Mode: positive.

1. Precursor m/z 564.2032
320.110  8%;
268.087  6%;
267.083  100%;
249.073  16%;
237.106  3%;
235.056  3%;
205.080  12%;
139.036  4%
No annotation. Observed at 1.1 min.

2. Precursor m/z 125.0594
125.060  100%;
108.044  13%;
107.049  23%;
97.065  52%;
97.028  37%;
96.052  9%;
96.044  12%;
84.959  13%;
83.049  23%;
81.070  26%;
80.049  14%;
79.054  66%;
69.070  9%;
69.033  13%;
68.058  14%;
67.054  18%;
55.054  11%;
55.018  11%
The ion is C7H9O2+. Confidence 1.00. Observed at 1.1 min.
Assigned peaks: 125.060 precursor; 107.049 C7H7O+ (loss of H2O); 97.065 C6H9O+ (loss of CO); 97.028 C5H5O2+ (loss of C2H4); 83.049 C5H7O+ (loss of C2H2O); 81.070 C6H9+ (loss of CO2); 79.054 C6H7+ (loss of CH2O2); 69.070 C5H9+ (loss of C2O2); 69.033 C4H5O+ (loss of C3H4O); 67.054 C5H7+ (loss of C2H2O2); 55.054 C4H7+ (loss of C3H2O2); 55.018 C3H3O+ (loss of C4H6O)

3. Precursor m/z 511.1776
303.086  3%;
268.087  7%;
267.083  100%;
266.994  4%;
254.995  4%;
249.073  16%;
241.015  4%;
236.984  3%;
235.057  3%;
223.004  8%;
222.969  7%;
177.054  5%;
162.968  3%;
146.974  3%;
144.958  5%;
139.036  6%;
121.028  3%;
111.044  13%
Unknown. Observed at 1.2 min.

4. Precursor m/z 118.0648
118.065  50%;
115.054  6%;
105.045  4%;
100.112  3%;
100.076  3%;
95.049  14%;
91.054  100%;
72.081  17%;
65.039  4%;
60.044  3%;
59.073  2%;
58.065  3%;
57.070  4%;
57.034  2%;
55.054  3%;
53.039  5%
The ion is C8H8N+. Confidence 1.00. Observed at 1.2 min.
Assigned peaks: 118.065 precursor; 91.054 C7H7+ (loss of HCN); 65.039 C5H5+ (loss of C3H3N); 53.039 C4H5+ (loss of C4H3N)

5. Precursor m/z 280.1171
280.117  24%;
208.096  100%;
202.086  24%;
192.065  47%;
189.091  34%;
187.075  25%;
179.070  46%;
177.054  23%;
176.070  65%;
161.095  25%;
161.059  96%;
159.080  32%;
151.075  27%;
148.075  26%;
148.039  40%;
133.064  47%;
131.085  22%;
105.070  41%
The ion is C14H18NO5+. Confidence 0.99. Observed at 1.2 min.
Assigned peaks: 280.117 precursor; 208.096 C11H14NO3+ (loss of C3H4O2); 202.086 C12H12NO2+ (loss of C2H6O3); 192.065 C10H10NO3+ (loss of C4H8O2); 189.091 C12H13O2+ (loss of C2H5NO3); 187.075 C12H11O2+ (loss of C2H7NO3); 179.070 C10H11O3+; 177.054 C10H9O3+; 176.070 C10H10NO2+; 161.095 C11H13O+; 161.059 C10H9O2+; 159.080 C11H11O+; 151.075 C9H11O2+; 148.075 C9H10NO+; 148.039 C8H6NO2+; 133.064 C9H9O+; 131.085 C10H11+; 105.070 C8H9+

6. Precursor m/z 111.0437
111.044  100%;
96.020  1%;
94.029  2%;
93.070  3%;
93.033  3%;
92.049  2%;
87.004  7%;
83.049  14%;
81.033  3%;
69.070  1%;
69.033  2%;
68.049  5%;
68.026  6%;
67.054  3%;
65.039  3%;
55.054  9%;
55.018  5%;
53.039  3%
The ion is C6H7O2+. Confidence 1.00. Observed at 1.2 min.
Assigned peaks: 111.044 precursor; 93.033 C6H5O+ (loss of H2O); 83.049 C5H7O+ (loss of CO); 81.033 C5H5O+ (loss of CH2O); 69.033 C4H5O+ (loss of C2H2O); 67.054 C5H7+ (loss of CO2); 65.039 C5H5+ (loss of CH2O2); 55.054 C4H7+ (loss of C2O2); 55.018 C3H3O+ (loss of C3H4O); 53.039 C4H5+ (loss of C2H2O2)
Chance of each structure for C6H6O2 [M+H]+: 0.04 Hydroquinone, Oc1ccc(O)cc1; 0.04 Catechol, Oc1ccccc1O; 0.03 Resorcinol, Oc1cccc(O)c1; 0.89 none of these

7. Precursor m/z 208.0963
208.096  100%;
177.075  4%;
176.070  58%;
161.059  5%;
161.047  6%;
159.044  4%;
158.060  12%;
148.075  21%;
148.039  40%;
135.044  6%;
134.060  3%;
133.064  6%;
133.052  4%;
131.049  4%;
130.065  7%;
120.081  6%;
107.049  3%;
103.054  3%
The ion is C11H14NO3+. Confidence 1.00. Co-elutes with scan 5, which gives this ion as a fragment: possibly formed in the source. Observed at 1.3 min.
Assigned peaks: 208.096 precursor; 176.070 C10H10NO2+ (loss of CH4O); 161.059 C10H9O2+ (loss of CH5NO); 159.044 C10H7O2+ (loss of CH7NO); 158.060 C10H8NO+ (loss of CH6O2); 148.075 C9H10NO+ (loss of C2H4O2); 148.039 C8H6NO2+ (loss of C3H8O); 135.044 C8H7O2+ (loss of C3H7NO); 134.060 C8H8NO+ (loss of C3H6O2); 133.064 C9H9O+ (loss of C2H5NO2); 131.049 C9H7O+ (loss of C2H7NO2); 130.065 C9H8N+ (loss of C2H6O3); 120.081 C8H10N+ (loss of C3H4O3); 107.049 C7H7O+; 103.054 C8H7+

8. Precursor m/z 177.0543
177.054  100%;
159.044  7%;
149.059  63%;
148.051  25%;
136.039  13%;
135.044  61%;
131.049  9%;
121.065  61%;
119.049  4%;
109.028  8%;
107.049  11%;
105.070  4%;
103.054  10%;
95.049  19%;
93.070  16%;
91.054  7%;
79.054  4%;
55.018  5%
The ion is C10H9O3+. Possibly formed in the source. Confidence 1.00. May be an in-source fragment of scan 5. Observed at 1.3 min.
Assigned peaks: 177.054 precursor; 159.044 C10H7O2+ (loss of H2O); 149.059 C9H9O2+ (loss of CO); 148.051 C9H8O2+•; 135.044 C8H7O2+ (loss of C2H2O); 131.049 C9H7O+ (loss of CH2O2); 121.065 C8H9O+ (loss of C2O2); 119.049 C8H7O+ (loss of C2H2O2); 109.028 C6H5O2+ (loss of C4H4O); 107.049 C7H7O+ (loss of C3H2O2); 105.070 C8H9+ (loss of C2O3); 103.054 C8H7+ (loss of C2H2O3); 95.049 C6H7O+ (loss of C4H2O2); 93.070 C7H9+ (loss of C3O3); 91.054 C7H7+ (loss of C3H2O3); 79.054 C6H7+ (loss of C4H2O3); 55.018 C3H3O+

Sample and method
Organism: Alternaria
Instrument: Q Exactive
Study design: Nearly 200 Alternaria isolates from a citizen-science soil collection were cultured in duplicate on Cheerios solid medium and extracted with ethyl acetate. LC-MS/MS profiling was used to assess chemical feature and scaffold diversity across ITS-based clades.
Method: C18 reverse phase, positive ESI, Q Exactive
Material: fungal culture extract
Time: 3 weeks
Extract: ethyl acetate
Dataset: Chemical and Genetic Fungal Diversity
Keywords: LCMS, ALTERNARIA
